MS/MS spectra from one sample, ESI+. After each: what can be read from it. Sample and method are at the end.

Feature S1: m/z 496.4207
strong (>30%): 89.060 133.086 283.175 [C12H27O7+]
medium (5-30%): 177.112 479.392 496.420 [C26H58NO7+ precursor]
weak (<5%): 57.071 87.045 195.122 239.148
Interpretation: Likely formula C26H54O7 ([M+NH4]+, ion C26H58NO7+). Retention 6.0 min.
Possible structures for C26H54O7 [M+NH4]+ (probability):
- 3,6,9,12,15,18-Hexaoxadotriacontan-1-ol, CCCCCCCCCCCCCCOCCOCCOCCOCCOCCOCCO, p=30%
- CCCCCCCCCCCCC(C)OCCOCCOCCOCCOCCOCCO (in silico), p=7%
- something else, p=63%

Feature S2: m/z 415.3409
strong (>30%): 69.070 [C5H9+] 81.070 [C6H9+] 83.086 [C6H11+] 97.101 [C7H13+] 163.148 [C12H19+] 181.158 [C12H21O+] 199.169 [C12H23O2+]
medium (5-30%): 95.086 [C7H11+] 107.086 [C8H11+] 121.101 [C9H13+]
Interpretation: Composition C24H47O5+; not identified further. Likely class: Fatty Acyls. Possibly formed in the source. Retention 6.0 min.

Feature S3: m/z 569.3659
strong (>30%): 569.365 [C29H54NaO9+ precursor]
medium (5-30%): 239.161 [C12H24NaO3+] 385.219 423.308 [C23H44NaO5+]
weak (<5%): 169.047 [C6H10NaO4+] 187.059 [C6H12NaO5+] 225.146 [C11H22NaO3+] 371.204 [C17H32NaO7+] 382.971 383.012
Interpretation: Likely formula C29H54O9 ([M+Na]+, ion C29H54NaO9+). Likely class: Fatty Acyls. Another ion of the same compound would help confirm this. Retention 6.1 min.

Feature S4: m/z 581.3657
strong (>30%): 581.365 [C30H54NaO9+ precursor]
medium (5-30%): 239.162 [C12H24NaO3+] 385.219 [C18H34NaO7+] 435.308 [C24H44NaO5+]
weak (<5%): 169.047 [C6H10NaO4+] 187.058 [C6H12NaO5+] 382.960 383.001 383.051 440.731
Interpretation: Likely formula C30H54O9 ([M+Na]+, ion C30H54NaO9+). Likely class: Fatty Acyls. Retention 6.1 min.
Possible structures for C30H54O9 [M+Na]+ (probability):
- CCCCCCCC=CC(CC(=O)O)OC(=O)CC(CCCCCCCCC)OC1OC(C)C(O)C(O)C1O (in silico), p=13%
- CCCCCCC=CCCCC(CC(=O)OC(CCCCCCC)CC(=O)O)OC1OC(C)C(O)C(O)C1O, p=5%
- something else, p=82%

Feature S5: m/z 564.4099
strong (>30%): 71.050 [C4H7O+] 83.086 [C6H11+] 85.029 [C4H5O2+] 149.133 [C11H17+] 163.148 [C12H19+] 167.143 [C11H19O+] 181.159 [C12H21O+] 185.153 [C11H21O2+] 199.169 [C12H23O2+] 401.325
Interpretation: Likely formula C29H54O9 ([M+NH4]+, ion C29H58NO9+). Likely class: Fatty Acyls. Retention 6.1 min.
Possible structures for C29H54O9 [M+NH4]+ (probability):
- CCCCCCCCCC(CC(=O)OC(CCCCCCCC)CC(=O)O)OC1OC(C)C(O)C(O)C1O (in silico), p=7%
- CCCCCCCCCC(CC(=O)O)OC(=O)CC(CCCCCCCC)OC1OC(C)C(O)C(O)C1O (in silico), p=6%
- something else, p=87%

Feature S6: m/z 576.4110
strong (>30%): 71.050 [C4H7O+] 81.070 [C6H9+] 85.029 [C4H5O2+] 95.086 [C7H11+] 137.132 [C10H17+] 163.148 [C12H19+] 179.143 [C12H19O+] 181.158 [C12H21O+] 199.169 [C12H23O2+] 217.180 [C12H25O3+]
Interpretation: Likely formula C30H54O9 ([M+NH4]+, ion C30H58NO9+). Likely class: Fatty Acyls. Retention 6.1 min.

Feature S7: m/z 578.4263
strong (>30%): 71.050 [C4H7O+] 83.086 [C6H11+] 85.029 [C4H5O2+] 163.148 [C12H19+] 181.158 [C12H21O+] 199.169 [C12H23O2+] 217.180 [C12H25O3+] 415.341 [C24H47O5+]
medium (5-30%): 81.071 [C6H9+] 97.102 [C7H13+]
Interpretation: Likely formula C30H56O9 ([M+NH4]+, ion C30H60NO9+). Likely class: Fatty Acyls. Retention 6.3 min.
Possible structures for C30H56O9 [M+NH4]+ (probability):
- CCCCCCCCCC(CC(=O)O)OC(=O)CC(CCCCCCCCC)OC1OC(C)C(O)C(O)C1O, p=27%
- something else, p=73%

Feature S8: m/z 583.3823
strong (>30%): 583.382 [C30H56NaO9+ precursor]
medium (5-30%): 239.162 [C12H24NaO3+] 385.219 [C18H34NaO7+] 437.324 [C24H46NaO5+]
weak (<5%): 169.048 [C6H10NaO4+] 187.058 [C6H12NaO5+] 267.193 [C14H28NaO3+] 382.968 383.013 561.205
Interpretation: Likely formula C30H56O9 ([M+Na]+, ion C30H56NaO9+). Likely class: Fatty Acyls. Retention 6.3 min.
Possible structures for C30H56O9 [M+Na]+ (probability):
- CCCCCCCCCC(CC(=O)O)OC(=O)CC(CCCCCCCCC)OC1OC(C)C(O)C(O)C1O, p=50%
- something else, p=50%

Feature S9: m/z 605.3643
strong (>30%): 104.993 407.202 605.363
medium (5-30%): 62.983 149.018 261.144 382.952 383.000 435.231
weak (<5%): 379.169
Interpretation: Unknown. Retention 6.3 min.

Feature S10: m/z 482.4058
strong (>30%): 89.060 133.086 283.175 [C12H27O7+]
medium (5-30%): 177.112 292.251 382.957 383.007
weak (<5%): 103.048 140.943 432.924
Interpretation: Likely formula C25H52O7 ([M+NH4]+, ion C25H56NO7+). Retention 6.4 min.
Possible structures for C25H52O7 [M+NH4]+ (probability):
- CCCCCCCCCCCCCOCCOCCOCCOCCOCCOCCO, p=28%
- CCCCCCCCCCCC(C)OCCOCCOCCOCCOCCOCCO (in silico), p=6%
- something else, p=66%

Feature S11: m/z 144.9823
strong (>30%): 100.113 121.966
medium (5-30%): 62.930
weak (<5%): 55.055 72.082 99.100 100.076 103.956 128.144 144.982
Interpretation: No confident match or formula. Retention 6.5 min.

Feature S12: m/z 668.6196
strong (>30%): 283.263 [C18H35O2+] 311.294 [C20H39O2+] 668.619 [C41H82NO5+ precursor]
medium (5-30%): 57.071 [C4H9+] 71.086 [C5H11+] 382.936 382.981
weak (<5%): 69.071 81.070 83.086 [C6H11+]
Interpretation: Tentative composition C41H82NO5+. Retention 6.7 min.

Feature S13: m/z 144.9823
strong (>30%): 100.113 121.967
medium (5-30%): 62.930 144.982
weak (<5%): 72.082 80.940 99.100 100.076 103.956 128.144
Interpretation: Unknown. Retention 6.7 min.

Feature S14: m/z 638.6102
strong (>30%): 283.263 [C18H35O2+] 311.294 [C20H39O2+] 638.608 [C40H80NO4+ precursor]
medium (5-30%): 57.071 [C4H9+] 69.071 [C5H9+] 71.086 [C5H11+]
weak (<5%): 67.055 83.086 85.102 95.086
Interpretation: Composition C40H80NO4+; not identified further. Retention 6.7 min.

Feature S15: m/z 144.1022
strong (>30%): 98.097 [C6H12N+ (loss of CH2O2)]
medium (5-30%): 72.081 [C4H10N+ (loss of C3H4O2)] 81.070 [C6H9+ (loss of CH5NO2)] 98.060 [C5H8NO+ (loss of C2H6O)] 101.116 116.107 [C6H14NO+ (loss of CO)] 144.102 [C7H14NO2+ precursor]
weak (<5%): 55.055 [C4H7+ (loss of C3H7NO2)] 70.066 88.040
Interpretation: Composition C7H14NO2+; not identified further. Likely class: Carboxylic acids and derivatives. Retention 6.7 min.

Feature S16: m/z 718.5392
strong (>30%): 577.518
medium (5-30%): 57.071 [C4H9+] 69.071 [C5H9+] 71.086 [C5H11+] 81.071 [C6H9+] 83.086 [C6H11+] 85.102 [C6H13+] 95.086 [C7H11+] 97.102 [C7H13+] 109.101 [C8H13+]
Interpretation: phosphatidylethanolamine; PE 34:1; C39H76NO8P; [M+H]+. Only the total of carbons and double bonds is known. Retention 6.8 min.

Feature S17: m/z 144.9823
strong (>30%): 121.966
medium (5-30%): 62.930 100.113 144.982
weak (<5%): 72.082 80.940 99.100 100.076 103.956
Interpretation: Not annotated. Retention 7.0 min.

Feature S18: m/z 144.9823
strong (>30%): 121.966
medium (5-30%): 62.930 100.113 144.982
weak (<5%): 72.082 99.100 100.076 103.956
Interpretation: No confident match or formula. Retention 7.1 min.

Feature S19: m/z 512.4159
strong (>30%): 89.060 [C4H9O2+] 133.086 [C6H13O3+] 327.201 [C14H31O8+]
medium (5-30%): 177.112 [C8H17O4+] 382.949 382.992 495.398 512.416 [C26H58NO8+ precursor]
weak (<5%): 283.178 382.907
Interpretation: Likely formula C26H54O8 ([M+NH4]+, ion C26H58NO8+). Likely class: Organooxygen compounds. Retention 7.1 min.
Possible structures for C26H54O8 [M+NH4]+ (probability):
- Dodecylheptaglycol, CCCCCCCCCCCCOCCOCCOCCOCCOCCOCCOCCO, p=30%
- CCCCCCCCCCC(C)OCCOCCOCCOCCOCCOCCOCCO (in silico), p=5%
- something else, p=65%

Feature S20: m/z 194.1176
strong (>30%): 135.044 [C8H7O2+ (loss of C3H9N)] 194.117 [C11H16NO2+ precursor]
medium (5-30%): 58.066 [C3H8N+] 135.117 [C10H15+ (loss of CHNO2)]
weak (<5%): 60.045 93.070 [C7H9+] 102.130 107.049 107.086 136.112 [C9H14N+ (loss of C2H2O2)]
Interpretation: Composition C11H16NO2+; not identified further. Retention 7.2 min.
Possible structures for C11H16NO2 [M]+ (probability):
- (4-carboxyphenyl)methyl-trimethylazanium, C[N+](C)(C)Cc1ccc(C(=O)O)cc1, p=30%
- something else, p=70%

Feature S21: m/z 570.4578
strong (>30%): 89.060 [C4H9O2+] 133.086 [C6H13O3+] 371.229 [C16H35O9+] 570.453 [C29H64NO9+ precursor]
medium (5-30%): 177.112 [C8H17O4+] 266.135 335.059
weak (<5%): 71.086 236.132 237.041
Interpretation: Likely formula C29H60O9 ([M+NH4]+, ion C29H64NO9+). Likely class: Organooxygen compounds. Retention 7.2 min.
Possible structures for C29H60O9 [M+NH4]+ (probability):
- CCCCCCCCCCCC(C)OCCOCCOCCOCCOCCOCCOCCOCCO, p=26%
- CCCCCCCCCCCCCOCCOCCOCCOCCOCCOCCOCCOCCO, p=14%
- CCCCCCCCCCC(CC)OCCOCCOCCOCCOCCOCCOCCOCCO (in silico), p=4%
- CCCCCCC(CCCCCC)OCCOCCOCCOCCOCCOCCOCCOCCO (in silico), p=3%
- something else, p=53%

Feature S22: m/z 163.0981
strong (>30%): 54.035 [C3H4N+] 81.045 [C4H5N2+ (loss of C4H6N2)] 82.053 122.072 [C6H8N3+ (loss of C2H3N)] 123.079 [C6H9N3+•] 136.087 [C7H10N3+ (loss of HCN)] 163.098 [C8H11N4+ precursor]
medium (5-30%): 95.061 [C5H7N2+ (loss of C3H4N2)] 133.029 140.082
Interpretation: Composition C8H11N4+; not identified further. Retention 7.2 min.

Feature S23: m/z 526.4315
strong (>30%): 89.060 133.086 327.201 [C14H31O8+]
medium (5-30%): 177.111 509.402 526.432 [C27H60NO8+ precursor]
weak (<5%): 87.045 221.138 239.148 283.175
Interpretation: Likely formula C27H56O8 ([M+NH4]+, ion C27H60NO8+). Likely class: Organooxygen compounds. Retention 7.3 min.
Possible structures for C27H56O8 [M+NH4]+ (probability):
- CCCCCCCCCCCCCOCCOCCOCCOCCOCCOCCOCCO, p=19%
- CCCCCCCCCCCC(C)OCCOCCOCCOCCOCCOCCOCCO (in silico), p=10%
- something else, p=71%

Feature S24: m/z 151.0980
strong (>30%): 110.072 [C5H8N3+ (loss of C2H3N)] 111.080 151.098 [C7H11N4+ precursor]
medium (5-30%): 68.050 [C4H6N+ (loss of C3H5N3)] 69.046 [C3H5N2+ (loss of C4H6N2)] 83.061 [C4H7N2+ (loss of C3H4N2)] 109.076 [C6H9N2+ (loss of CH2N2)] 124.087 [C6H10N3+ (loss of HCN)] 134.072 [C7H8N3+ (loss of NH3)]
weak (<5%): 81.046 [C4H5N2+ (loss of C3H6N2)]
Interpretation: Composition C7H11N4+; not identified further. Retention 7.4 min.

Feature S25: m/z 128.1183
strong (>30%): 70.066 [C4H8N+ (loss of C2H6N2)] 111.092 [C6H11N2+ (loss of NH3)]
medium (5-30%): 85.077 [C4H9N2+ (loss of C2H5N)] 100.076 128.118 [C6H14N3+ precursor]
weak (<5%): 58.066 [C3H8N+ (loss of C3H6N2)] 59.061 [C2H7N2+ (loss of C4H7N)] 82.066 [C5H8N+ (loss of CH6N2)] 86.061 100.087
Interpretation: Likely formula C6H13N3 ([M+H]+, ion C6H14N3+). Retention 7.4 min.
Possible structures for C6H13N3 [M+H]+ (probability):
- 2-(2-methyl-4,5-dihydroimidazol-1-yl)ethanamine, CC1=NCCN1CCN, p=23%
- (2-methyl-1,4,5,6-tetrahydropyrimidin-6-yl)methanamine, CC1=NCCC(CN)N1, p=6%
- 2,6-dimethyl-1,4,5,6-tetrahydropyrimidin-4-amine, CC1=NC(N)CC(C)N1, p=4%
- something else, p=67%

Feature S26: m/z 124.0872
strong (>30%): 124.087 [C6H10N3+ precursor]
medium (5-30%): 81.045 [C4H5N2+ (loss of C2H5N)] 83.061 [C4H7N2+ (loss of C2H3N)] 107.061 [C6H7N2+ (loss of NH3)]
weak (<5%): 54.035 [C3H4N+ (loss of C3H6N2)] 56.050 [C3H6N+ (loss of C3H4N2)] 68.050 [C4H6N+ (loss of C2H4N2)] 80.050 [C5H6N+ (loss of CH4N2)] 95.061 [C5H7N2+ (loss of CH3N)] 97.077 [C5H9N2+ (loss of HCN)]
Interpretation: Composition C6H10N3+; not identified further. Retention 7.5 min.

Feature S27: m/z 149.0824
strong (>30%): 67.030 [C3H3N2+ (loss of C4H6N2)]
medium (5-30%): 108.069 122.071 [C6H8N3+ (loss of HCN)] 149.083 [C7H9N4+ precursor]
weak (<5%): 81.045 107.061 108.057 [C5H6N3+ (loss of C2H3N)] 109.076 140.081
Interpretation: Composition C7H9N4+; not identified further. Retention 7.6 min.
Possible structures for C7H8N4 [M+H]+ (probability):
- (2,6-dimethylpyrimidin-4-yl)cyanamide, Cc1cc(NC#N)nc(C)n1, p=44%
- (4,6-Dimethylpyrimidin-2-yl)cyanamide, Cc1cc(C)nc(NC#N)n1, p=12%
- 5,7-dimethyl-[1,2,4]triazolo[1,5-a]pyrimidine, Cc1cc(C)n2ncnc2n1, p=9%
- something else, p=35%

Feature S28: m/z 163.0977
strong (>30%): 54.035 [C3H4N+] 81.045 [C4H5N2+ (loss of C4H6N2)] 82.053 122.071 [C6H8N3+ (loss of C2H3N)] 123.079 [C6H9N3+•] 136.087 [C7H10N3+ (loss of HCN)] 163.098 [C8H11N4+ precursor]
medium (5-30%): 95.061 [C5H7N2+ (loss of C3H4N2)] 140.082 146.071 [C8H8N3+ (loss of NH3)]
Interpretation: Composition C8H11N4+; not identified further. Retention 7.7 min.

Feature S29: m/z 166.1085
strong (>30%): 124.087 [C6H10N3+ (loss of CH2N2)] 125.082 [C5H9N4+ (loss of C2H3N)]
medium (5-30%): 120.081 125.071 149.082 [C7H9N4+ (loss of NH3)] 166.109 [C7H12N5+ precursor]
weak (<5%): 67.030 83.061 107.060 123.092
Interpretation: Composition C7H12N5+; not identified further. Likely class: Diazines. Retention 7.7 min.

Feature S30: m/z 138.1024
strong (>30%): 97.076 [C5H9N2+ (loss of C2H3N)] 111.055 121.076 [C7H9N2+ (loss of NH3)] 138.102 [C7H12N3+ precursor]
medium (5-30%): 56.050 [C3H6N+ (loss of C4H6N2)] 80.050 [C5H6N+ (loss of C2H6N2)] 82.066 [C5H8N+ (loss of C2H4N2)] 95.061 [C5H7N2+ (loss of C2H5N)] 97.040 111.092 [C6H11N2+ (loss of HCN)]
Interpretation: Composition C7H12N3+; not identified further. Retention 7.8 min.

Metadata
Source: Pseudomonas aeruginosa
Acquired on: Q Exactive Focus
Preparation in this study: UHPLC-HRMS on a Q Exactive Focus in positive ionisation mode.
Sample: genotype: M1 mutant; strain: PA14; method: UHPLC-HRMS Q Exactive Focus positive mode
Project: PA M1 PA14 dataset workshop material
Repository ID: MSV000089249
